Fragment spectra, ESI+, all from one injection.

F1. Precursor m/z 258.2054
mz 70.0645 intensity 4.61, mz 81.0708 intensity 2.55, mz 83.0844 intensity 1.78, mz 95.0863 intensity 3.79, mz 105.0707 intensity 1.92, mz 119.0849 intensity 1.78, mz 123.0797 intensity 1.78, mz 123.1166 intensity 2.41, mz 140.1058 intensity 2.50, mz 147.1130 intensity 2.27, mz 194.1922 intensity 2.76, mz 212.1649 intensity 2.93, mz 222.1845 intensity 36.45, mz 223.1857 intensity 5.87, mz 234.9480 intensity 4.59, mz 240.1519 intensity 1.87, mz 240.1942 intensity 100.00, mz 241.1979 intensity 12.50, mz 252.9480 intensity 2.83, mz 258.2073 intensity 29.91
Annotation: Fragments: 240.1942 C14H26NO2+, 222.1845 C14H24NO+, 70.0645 C4H8N+. Ion C14H28NO3+, likely [M+H]+ of C14H27NO3; structure open. Confidence 0.93. RT = 3.8 min.
Chance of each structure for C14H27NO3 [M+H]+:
  CC1NC(CCCCCCCC(=O)O)CCC1O 21%
  none of these 79%

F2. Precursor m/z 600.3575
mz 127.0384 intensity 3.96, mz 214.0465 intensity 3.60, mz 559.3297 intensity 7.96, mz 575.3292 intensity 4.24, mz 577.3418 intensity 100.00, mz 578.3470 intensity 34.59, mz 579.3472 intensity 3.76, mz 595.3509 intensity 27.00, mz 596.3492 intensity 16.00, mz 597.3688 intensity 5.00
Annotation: No annotation. RT = 6.9 min

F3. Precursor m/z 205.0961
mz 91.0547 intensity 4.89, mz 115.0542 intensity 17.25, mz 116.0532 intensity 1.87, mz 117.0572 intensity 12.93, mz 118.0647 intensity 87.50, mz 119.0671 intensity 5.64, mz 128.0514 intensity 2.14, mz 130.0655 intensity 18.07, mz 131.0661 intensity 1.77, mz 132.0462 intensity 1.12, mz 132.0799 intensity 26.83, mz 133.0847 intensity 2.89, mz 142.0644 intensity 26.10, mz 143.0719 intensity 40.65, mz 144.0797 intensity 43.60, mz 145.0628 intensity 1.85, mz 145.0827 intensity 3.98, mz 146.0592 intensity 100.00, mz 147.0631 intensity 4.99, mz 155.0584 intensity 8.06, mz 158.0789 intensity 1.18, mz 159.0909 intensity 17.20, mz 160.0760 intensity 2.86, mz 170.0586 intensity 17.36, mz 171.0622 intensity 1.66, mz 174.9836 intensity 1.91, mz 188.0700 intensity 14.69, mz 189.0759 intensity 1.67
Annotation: Fragment formulas: 146.0592 C9H8NO+, 144.0797 C10H10N+, 132.0799 C9H10N+, 118.0647 C8H8N+. Neutral formula C11H12N2O2 ([M+H]+); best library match Tryptophan, SMILES NC(Cc1c[nH]c2ccccc12)C(=O)O. RT = 3.0 min

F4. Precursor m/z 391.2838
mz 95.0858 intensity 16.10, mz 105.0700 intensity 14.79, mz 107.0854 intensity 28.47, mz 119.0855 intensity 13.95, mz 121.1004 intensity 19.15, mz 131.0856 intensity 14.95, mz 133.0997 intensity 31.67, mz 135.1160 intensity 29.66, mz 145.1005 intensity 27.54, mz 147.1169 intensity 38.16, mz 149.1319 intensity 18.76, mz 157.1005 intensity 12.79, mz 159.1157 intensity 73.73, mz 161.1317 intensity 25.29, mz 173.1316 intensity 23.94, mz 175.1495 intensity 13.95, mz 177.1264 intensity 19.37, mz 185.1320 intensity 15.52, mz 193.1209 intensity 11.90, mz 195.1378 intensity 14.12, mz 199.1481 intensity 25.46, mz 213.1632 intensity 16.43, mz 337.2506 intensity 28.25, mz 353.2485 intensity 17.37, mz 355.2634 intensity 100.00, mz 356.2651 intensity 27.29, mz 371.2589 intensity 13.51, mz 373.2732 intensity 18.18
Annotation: Fragment formulas: 355.2634 C24H35O2+, 159.1157 C12H15+, 147.1169 C11H15+, 133.0997 C10H13+. Composition C24H39O4+; not identified further. Likely class: Steroids and steroid derivatives. Confidence 1.00. RT = 5.5 min

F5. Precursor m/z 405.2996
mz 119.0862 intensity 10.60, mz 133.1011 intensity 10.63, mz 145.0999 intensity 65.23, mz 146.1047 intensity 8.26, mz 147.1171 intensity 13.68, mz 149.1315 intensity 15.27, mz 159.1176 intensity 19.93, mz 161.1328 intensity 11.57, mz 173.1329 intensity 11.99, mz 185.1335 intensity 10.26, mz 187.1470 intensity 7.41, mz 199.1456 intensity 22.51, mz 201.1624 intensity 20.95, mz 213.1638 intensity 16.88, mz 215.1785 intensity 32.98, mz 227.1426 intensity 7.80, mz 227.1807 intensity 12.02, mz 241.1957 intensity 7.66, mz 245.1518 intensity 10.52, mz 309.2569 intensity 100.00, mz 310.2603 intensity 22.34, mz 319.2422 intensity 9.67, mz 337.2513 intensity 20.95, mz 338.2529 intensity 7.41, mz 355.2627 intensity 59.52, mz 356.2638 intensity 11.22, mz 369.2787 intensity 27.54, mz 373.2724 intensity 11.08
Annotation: Losses: H4O2 (two waters) to 369.2787. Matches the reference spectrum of methyl (3alpha)-3-hydroxy-12-oxocholan-24-oate. Formula C25H40O4, ion [M+H]+, structure COC(=O)CCC(C)C1CCC2C3CCC4CC(O)CCC4(C)C3CC(=O)C12C. RT = 7.1 min

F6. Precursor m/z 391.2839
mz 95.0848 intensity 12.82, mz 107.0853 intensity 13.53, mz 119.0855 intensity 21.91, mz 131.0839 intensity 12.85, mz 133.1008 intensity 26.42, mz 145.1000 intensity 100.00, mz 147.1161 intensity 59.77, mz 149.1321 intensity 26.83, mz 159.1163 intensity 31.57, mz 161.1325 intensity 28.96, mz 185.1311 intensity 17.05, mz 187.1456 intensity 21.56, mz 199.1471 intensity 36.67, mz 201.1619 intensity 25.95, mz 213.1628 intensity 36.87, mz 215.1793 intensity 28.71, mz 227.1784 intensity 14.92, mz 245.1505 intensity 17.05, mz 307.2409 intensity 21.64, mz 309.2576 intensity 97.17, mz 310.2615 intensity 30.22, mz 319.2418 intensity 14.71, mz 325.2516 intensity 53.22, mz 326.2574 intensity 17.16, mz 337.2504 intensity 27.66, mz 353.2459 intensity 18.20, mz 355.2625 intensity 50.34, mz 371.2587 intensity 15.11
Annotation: Fragment formulas: 309.2576 C23H33+, 145.1000 C11H13+. Level 2: 12-Ketolithocholic acid | C24H38O4 | [M+H]+ | CC(CCC(=O)O)C1CCC2C3CCC4CC(O)CCC4(C)C3CC(=O)C12C Stereochemistry is not determined. RT = 6.3 min

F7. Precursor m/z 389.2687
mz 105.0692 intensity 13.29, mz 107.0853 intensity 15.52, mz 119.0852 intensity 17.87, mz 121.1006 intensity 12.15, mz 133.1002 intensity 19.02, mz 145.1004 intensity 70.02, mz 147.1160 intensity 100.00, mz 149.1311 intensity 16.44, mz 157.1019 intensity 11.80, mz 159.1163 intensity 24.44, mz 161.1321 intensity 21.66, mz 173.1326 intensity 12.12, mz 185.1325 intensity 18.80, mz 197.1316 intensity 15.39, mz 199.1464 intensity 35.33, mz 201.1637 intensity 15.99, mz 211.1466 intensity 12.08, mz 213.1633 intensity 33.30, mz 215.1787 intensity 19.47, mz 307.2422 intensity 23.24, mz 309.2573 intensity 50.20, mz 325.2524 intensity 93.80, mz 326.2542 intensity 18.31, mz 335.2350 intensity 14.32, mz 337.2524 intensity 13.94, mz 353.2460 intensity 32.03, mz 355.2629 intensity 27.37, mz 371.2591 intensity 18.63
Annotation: Fragment formulas: 325.2524 C23H33O+, 309.2573 C23H33+, 213.1633 C16H21+, 199.1464 C15H19+, 147.1160 C11H15+, 145.1004 C11H13+. Composition C24H37O4+; not identified further. Likely class: Steroids and steroid derivatives. Confidence 1.00. RT = 6.3 min

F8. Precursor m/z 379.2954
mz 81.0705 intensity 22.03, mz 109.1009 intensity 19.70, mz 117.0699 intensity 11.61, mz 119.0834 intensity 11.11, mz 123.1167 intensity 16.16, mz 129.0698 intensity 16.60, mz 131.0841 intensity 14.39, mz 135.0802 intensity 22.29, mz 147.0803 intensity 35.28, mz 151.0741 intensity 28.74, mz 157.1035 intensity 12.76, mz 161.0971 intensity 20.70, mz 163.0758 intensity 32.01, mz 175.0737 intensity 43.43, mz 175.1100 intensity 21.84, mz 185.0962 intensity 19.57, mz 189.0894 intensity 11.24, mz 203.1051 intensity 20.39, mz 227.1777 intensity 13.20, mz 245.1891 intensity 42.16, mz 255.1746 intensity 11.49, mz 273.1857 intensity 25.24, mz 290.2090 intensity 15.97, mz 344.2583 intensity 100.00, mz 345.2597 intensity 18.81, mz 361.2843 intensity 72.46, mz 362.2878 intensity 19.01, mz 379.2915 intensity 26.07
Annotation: Peaks explained: 361.2843 C22H37N2O2+, 344.2583 C22H34NO2+. Tentative composition C22H39N2O3+. Confidence 0.54. RT = 5.5 min

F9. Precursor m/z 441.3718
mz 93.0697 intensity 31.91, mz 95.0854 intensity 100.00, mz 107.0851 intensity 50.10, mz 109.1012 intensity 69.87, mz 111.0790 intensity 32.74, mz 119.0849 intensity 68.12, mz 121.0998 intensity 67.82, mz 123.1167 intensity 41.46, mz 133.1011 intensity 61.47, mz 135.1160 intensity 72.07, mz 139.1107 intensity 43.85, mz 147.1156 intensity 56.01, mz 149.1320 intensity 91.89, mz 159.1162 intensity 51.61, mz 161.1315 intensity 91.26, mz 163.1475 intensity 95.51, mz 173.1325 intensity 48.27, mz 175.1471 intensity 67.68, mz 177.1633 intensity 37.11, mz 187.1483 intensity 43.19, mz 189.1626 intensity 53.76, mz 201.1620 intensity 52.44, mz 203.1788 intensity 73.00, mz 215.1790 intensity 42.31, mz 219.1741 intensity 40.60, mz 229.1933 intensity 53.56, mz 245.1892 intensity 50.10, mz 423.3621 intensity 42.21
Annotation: Fragment formulas: 203.1788 C15H23+, 163.1475 C12H19+, 161.1315 C12H17+, 149.1320 C11H17+, 135.1160 C10H15+, 95.0854 C7H11+. [M+H]+ of Soyaspongenol C (C30H48O2); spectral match. CC1(C)C=CC2(C)CCC3(C)C(=CCC4C5(C)CCC(O)C(C)(CO)C5CCC43C)C2C1. Compound class: Prenol lipids. RT = 7.9 min

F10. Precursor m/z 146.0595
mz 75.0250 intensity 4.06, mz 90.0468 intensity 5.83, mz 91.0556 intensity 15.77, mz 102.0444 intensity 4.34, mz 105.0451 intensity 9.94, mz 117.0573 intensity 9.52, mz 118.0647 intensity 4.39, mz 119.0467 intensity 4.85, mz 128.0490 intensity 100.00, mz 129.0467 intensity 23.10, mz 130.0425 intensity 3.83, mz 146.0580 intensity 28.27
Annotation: Composition C9H8NO+; not identified further. May be an in-source fragment. Confidence 0.97. RT = 3.7 min

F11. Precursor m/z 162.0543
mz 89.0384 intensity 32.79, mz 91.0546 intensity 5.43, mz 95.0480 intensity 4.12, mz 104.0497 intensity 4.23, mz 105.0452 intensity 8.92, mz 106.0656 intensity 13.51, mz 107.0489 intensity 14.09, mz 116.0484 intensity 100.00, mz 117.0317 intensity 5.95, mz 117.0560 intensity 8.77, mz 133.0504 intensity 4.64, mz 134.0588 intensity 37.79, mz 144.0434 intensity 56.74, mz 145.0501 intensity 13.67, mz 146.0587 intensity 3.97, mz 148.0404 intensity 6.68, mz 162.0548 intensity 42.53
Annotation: Assigned ions: 144.0434 C9H6NO+, 134.0588 C8H8NO+, 116.0484 C8H6N+. Composition C9H8NO2+; not identified further. May be an in-source fragment. Confidence 1.00. RT = 3.4 min

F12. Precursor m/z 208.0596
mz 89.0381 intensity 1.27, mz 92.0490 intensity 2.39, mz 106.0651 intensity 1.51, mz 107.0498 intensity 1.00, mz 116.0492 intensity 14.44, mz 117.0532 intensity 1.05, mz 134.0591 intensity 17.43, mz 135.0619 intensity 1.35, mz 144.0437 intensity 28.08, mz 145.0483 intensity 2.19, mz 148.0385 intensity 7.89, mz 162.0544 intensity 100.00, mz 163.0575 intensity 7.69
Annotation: Fragments: 162.0544 C9H8NO2+, 144.0437 C9H6NO+, 134.0591 C8H8NO+, 116.0492 C8H6N+. Ion C10H10NO4+, likely [M+H]+ of C10H9NO4; structure open. Likely class: Indoles and derivatives. Confidence 1.00. RT = 3.4 min.
Chance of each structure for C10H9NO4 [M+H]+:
  2-(7-hydroxy-2-oxo-1,3-dihydroindol-3-yl)acetic acid, O=C(O)CC1C(=O)Nc2c(O)cccc21 14%
  2-(6-hydroxy-2-oxo-1,3-dihydroindol-3-yl)acetic acid, O=C(O)CC1C(=O)Nc2cc(O)ccc21 5%
  2-(5-hydroxy-2-oxo-1,3-dihydroindol-3-yl)acetic acid, O=C(O)CC1C(=O)Nc2ccc(O)cc21 (in silico) 3%
  none of these 78%

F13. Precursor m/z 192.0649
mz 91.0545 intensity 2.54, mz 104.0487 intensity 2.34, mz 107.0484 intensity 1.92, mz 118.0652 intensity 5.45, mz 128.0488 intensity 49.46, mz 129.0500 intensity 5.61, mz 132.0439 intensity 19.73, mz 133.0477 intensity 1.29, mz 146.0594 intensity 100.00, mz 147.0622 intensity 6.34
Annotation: Neutral losses: CH2O2 (formic acid (or H2O + CO)) to 146.0594, C2H4O2 (acetic acid) to 132.0439. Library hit: (2-oxo-2,3-dihydro-1H-indol-3-yl)acetic acid; C10H9NO3; [M+H]+; O=C(O)CC1C(O)=Nc2ccccc21. Could also be 2-oxo-1,2,3,4-tetrahydroquinoline-4-carboxylic acid (O=C1CC(C(=O)O)c2ccccc2N1). Class: Organoheterocyclic compounds / Indoles and derivatives. RT = 3.7 min

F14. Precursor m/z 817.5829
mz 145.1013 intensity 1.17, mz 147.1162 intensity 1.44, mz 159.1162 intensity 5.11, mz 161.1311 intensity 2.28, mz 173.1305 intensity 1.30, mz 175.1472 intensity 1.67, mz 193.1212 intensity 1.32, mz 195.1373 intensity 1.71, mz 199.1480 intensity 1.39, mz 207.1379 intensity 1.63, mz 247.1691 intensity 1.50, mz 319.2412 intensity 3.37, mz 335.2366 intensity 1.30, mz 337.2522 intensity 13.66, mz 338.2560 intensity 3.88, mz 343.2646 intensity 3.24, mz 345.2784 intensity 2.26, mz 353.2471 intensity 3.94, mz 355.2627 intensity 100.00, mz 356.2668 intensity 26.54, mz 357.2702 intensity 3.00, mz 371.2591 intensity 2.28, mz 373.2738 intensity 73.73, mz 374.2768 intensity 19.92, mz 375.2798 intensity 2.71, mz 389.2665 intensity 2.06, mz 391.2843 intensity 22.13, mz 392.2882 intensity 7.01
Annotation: Main product ions: 391.2843 C24H39O4+, 373.2738 C24H37O3+, 355.2627 C24H35O2+, 337.2522 C24H33O+, 159.1162 C12H15+. Composition C48H81O10+; not identified further. Likely class: Steroids and steroid derivatives. Confidence 1.00. RT = 5.6 min.
Chance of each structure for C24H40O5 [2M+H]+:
  cholic acid, CC(CCC(=O)O)C1CCC2C3C(O)CC4CC(O)CCC4(C)C3CC(O)C12C 30%
  none of these 70%

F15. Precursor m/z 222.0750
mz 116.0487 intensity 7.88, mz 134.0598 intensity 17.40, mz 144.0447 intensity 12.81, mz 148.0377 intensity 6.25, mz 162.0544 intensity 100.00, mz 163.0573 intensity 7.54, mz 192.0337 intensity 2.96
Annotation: Fragment formulas: 162.0544 C9H8NO2+, 144.0447 C9H6NO+, 134.0598 C8H8NO+. Ion C11H12NO4+, likely [M+H]+ of C11H11NO4; structure open. Likely class: Indoles and derivatives. Confidence 0.99. RT = 4.0 min.
Chance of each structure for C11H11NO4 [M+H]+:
  Methyl 5-hydroxyoxindole-3-acetate, COC(=O)CC1C(=O)Nc2ccc(O)cc21 11%
  3,5-dihydroxy-3-(2-oxopropyl)-1H-indol-2-one, CC(=O)CC1(O)C(=O)Nc2ccc(O)cc21 5%
  none of these 84%

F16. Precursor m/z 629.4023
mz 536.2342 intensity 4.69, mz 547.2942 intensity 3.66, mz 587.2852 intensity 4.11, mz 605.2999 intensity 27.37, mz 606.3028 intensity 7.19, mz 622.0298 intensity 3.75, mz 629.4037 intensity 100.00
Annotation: Unassigned. RT = 6.0 min

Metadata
Organism: Mus musculus
MS platform: maXis
Study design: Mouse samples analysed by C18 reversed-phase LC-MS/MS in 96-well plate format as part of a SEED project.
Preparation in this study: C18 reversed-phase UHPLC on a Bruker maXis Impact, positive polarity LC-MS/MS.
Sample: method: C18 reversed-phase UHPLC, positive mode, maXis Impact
Project: SEED - select analysis files
Tags: SEED
Repository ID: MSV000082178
